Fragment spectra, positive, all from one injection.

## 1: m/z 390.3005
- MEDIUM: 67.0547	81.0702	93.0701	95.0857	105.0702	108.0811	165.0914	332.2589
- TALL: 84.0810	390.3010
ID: The ion is C24H40NO3+. Observed at 5.8 min.
Annotated peaks: m/z 390.3010 C24H40NO3+ precursor | m/z 332.2589 C21H34NO2+ (loss of C3H6O) | m/z 165.0914 C10H13O2+ | m/z 108.0811 C7H10N+ | m/z 105.0702 C8H9+ | m/z 95.0857 C7H11+ | m/z 93.0701 C7H9+ | m/z 84.0810 C5H10N+ | m/z 81.0702 C6H9+ | m/z 67.0547 C5H7+

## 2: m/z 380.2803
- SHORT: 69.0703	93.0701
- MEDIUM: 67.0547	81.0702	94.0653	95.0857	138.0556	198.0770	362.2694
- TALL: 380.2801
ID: The ion is C22H38NO4+. Observed at 5.9 min.
Annotated peaks: m/z 380.2801 C22H38NO4+ precursor | m/z 362.2694 C22H36NO3+ (loss of H2O) | m/z 198.0770 C9H12NO4+ | m/z 138.0556 C7H8NO2+ | m/z 95.0857 C7H11+ | m/z 94.0653 C6H8N+ | m/z 93.0701 C7H9+ | m/z 81.0702 C6H9+ | m/z 69.0703 C5H9+ | m/z 67.0547 C5H7+

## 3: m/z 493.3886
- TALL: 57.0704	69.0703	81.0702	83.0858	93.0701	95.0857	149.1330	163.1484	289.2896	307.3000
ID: Formula only (level 4): ion C30H53O5+; adduct uncertain. Observed at 5.9 min.
Annotated peaks: m/z 307.3000 C21H39O+ | m/z 289.2896 C21H37+ | m/z 163.1484 C12H19+ | m/z 149.1330 C11H17+ | m/z 95.0857 C7H11+ | m/z 93.0701 C7H9+ | m/z 83.0858 C6H11+ | m/z 81.0702 C6H9+ | m/z 69.0703 C5H9+ | m/z 57.0704 C4H9+

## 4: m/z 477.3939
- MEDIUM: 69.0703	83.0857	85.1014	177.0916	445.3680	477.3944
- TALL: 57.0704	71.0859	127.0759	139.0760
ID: The ion is C30H53O4+. Observed at 6.0 min.
Annotated peaks: m/z 477.3944 C30H53O4+ precursor | m/z 445.3680 C29H49O3+ (loss of CH4O) | m/z 177.0916 C11H13O2+ | m/z 139.0760 C8H11O2+ | m/z 127.0759 C7H11O2+ | m/z 85.1014 C6H13+ | m/z 83.0857 C6H11+ | m/z 71.0859 C5H11+ | m/z 69.0703 C5H9+ | m/z 57.0704 C4H9+

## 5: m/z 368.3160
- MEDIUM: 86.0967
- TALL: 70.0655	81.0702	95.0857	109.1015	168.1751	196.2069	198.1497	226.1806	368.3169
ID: Tentative composition C22H42NO3+. Observed at 6.0 min.
Annotated peaks: m/z 368.3169 C22H42NO3+ precursor | m/z 226.1806 C13H24NO2+ | m/z 198.1497 C11H20NO2+ | m/z 196.2069 C13H26N+ | m/z 168.1751 C11H22N+ | m/z 109.1015 C8H13+ | m/z 95.0857 C7H11+ | m/z 86.0967 C5H12N+ | m/z 81.0702 C6H9+ | m/z 70.0655 C4H8N+

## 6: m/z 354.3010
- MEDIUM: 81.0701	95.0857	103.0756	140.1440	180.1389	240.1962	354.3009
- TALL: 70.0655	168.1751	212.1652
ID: The ion is C21H40NO3+. Observed at 6.1 min.
Annotated peaks: m/z 354.3009 C21H40NO3+ precursor | m/z 240.1962 C14H26NO2+ | m/z 212.1652 C12H22NO2+ | m/z 180.1389 C11H18NO+ | m/z 168.1751 C11H22N+ | m/z 140.1440 C9H18N+ | m/z 103.0756 C5H11O2+ | m/z 95.0857 C7H11+ | m/z 81.0701 C6H9+ | m/z 70.0655 C4H8N+

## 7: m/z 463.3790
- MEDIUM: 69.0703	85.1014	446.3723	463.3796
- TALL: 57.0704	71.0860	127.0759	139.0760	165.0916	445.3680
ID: The ion is C29H51O4+. Observed at 6.1 min.
Annotated peaks: m/z 463.3796 C29H51O4+ precursor | m/z 445.3680 C29H49O3+ (loss of H2O) | m/z 165.0916 C10H13O2+ | m/z 139.0760 C8H11O2+ | m/z 127.0759 C7H11O2+ | m/z 85.1014 C6H13+ | m/z 71.0860 C5H11+ | m/z 69.0703 C5H9+ | m/z 57.0704 C4H9+

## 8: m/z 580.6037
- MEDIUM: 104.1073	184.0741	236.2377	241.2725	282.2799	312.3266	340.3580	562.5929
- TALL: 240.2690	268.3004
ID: Ion C38H78NO2+, likely [M+H]+ of C38H77NO2; structure open. Observed at 6.2 min.
Annotated peaks: m/z 562.5929 C38H76NO+ (loss of H2O) | m/z 340.3580 C22H46NO+ | m/z 312.3266 C20H42NO+ | m/z 282.2799 C18H36NO+ | m/z 268.3004 C18H38N+ | m/z 240.2690 C16H34N+ | m/z 236.2377 C16H30N+ | m/z 104.1073 C5H14NO+
Candidates for C38H77NO2 [M+H]+, with the chance of each: N-[(2S,3R)-3-hydroxyoctadecan-2-yl]icosanamide, CCCCCCCCCCCCCCCCCCCC(=O)NC(C)C(O)CCCCCCCCCCCCCCC 0.07 | CCCCCCCCCCCCCCCCCCCCCC(=O)NC(C)C(O)CCCCCCCCCCCCC (in silico) 0.05 | CCCCCCCCCCCCCCCCCCCCCC(=O)NC(O)CCCCCCCCCCCCCCC (in silico) 0.04 | not listed 0.84

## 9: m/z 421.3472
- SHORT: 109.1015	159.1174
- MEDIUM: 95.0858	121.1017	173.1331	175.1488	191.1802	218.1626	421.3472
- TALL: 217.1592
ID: The ion is C30H45O+. Observed at 6.3 min.
Annotated peaks: m/z 421.3472 C30H45O+ precursor | m/z 217.1592 C15H21O+ | m/z 191.1802 C14H23+ | m/z 175.1488 C13H19+ | m/z 173.1331 C13H17+ | m/z 159.1174 C12H15+ | m/z 121.1017 C9H13+ | m/z 109.1015 C8H13+ | m/z 95.0858 C7H11+

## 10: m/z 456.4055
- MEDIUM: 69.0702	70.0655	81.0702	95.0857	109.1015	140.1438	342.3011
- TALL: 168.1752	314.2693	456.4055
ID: Tentative composition C27H54NO4+. Observed at 6.3 min.
Annotated peaks: m/z 456.4055 C27H54NO4+ precursor | m/z 342.3011 C20H40NO3+ | m/z 314.2693 C18H36NO3+ | m/z 168.1752 C11H22N+ | m/z 140.1438 C9H18N+ | m/z 109.1015 C8H13+ | m/z 95.0857 C7H11+ | m/z 81.0702 C6H9+ | m/z 70.0655 C4H8N+ | m/z 69.0702 C5H9+

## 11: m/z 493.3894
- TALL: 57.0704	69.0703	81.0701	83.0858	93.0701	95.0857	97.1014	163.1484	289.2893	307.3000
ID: Formula only (level 4): ion C30H53O5+; adduct uncertain. Observed at 6.4 min.
Annotated peaks: m/z 307.3000 C21H39O+ | m/z 289.2893 C21H37+ | m/z 163.1484 C12H19+ | m/z 97.1014 C7H13+ | m/z 95.0857 C7H11+ | m/z 93.0701 C7H9+ | m/z 83.0858 C6H11+ | m/z 81.0701 C6H9+ | m/z 69.0703 C5H9+ | m/z 57.0704 C4H9+

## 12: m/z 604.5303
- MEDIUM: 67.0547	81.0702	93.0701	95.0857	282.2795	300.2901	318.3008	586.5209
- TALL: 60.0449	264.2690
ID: The ion is C38H70NO4+. Observed at 6.5 min.
Annotated peaks: m/z 586.5209 C38H68NO3+ (loss of H2O) | m/z 318.3008 C18H40NO3+ | m/z 300.2901 C18H38NO2+ | m/z 282.2795 C18H36NO+ | m/z 264.2690 C18H34N+ | m/z 95.0857 C7H11+ | m/z 93.0701 C7H9+ | m/z 81.0702 C6H9+ | m/z 67.0547 C5H7+ | m/z 60.0449 C2H6NO+

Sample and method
Sample origin: Mus musculus
Mass spectrometer: Q-Exactive
Preparation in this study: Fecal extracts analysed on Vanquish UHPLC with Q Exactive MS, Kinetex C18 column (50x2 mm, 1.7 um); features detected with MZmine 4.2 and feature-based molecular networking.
Genotype: Apoe knockout
Material: feces
Study: ApoEKO IHC mousegut
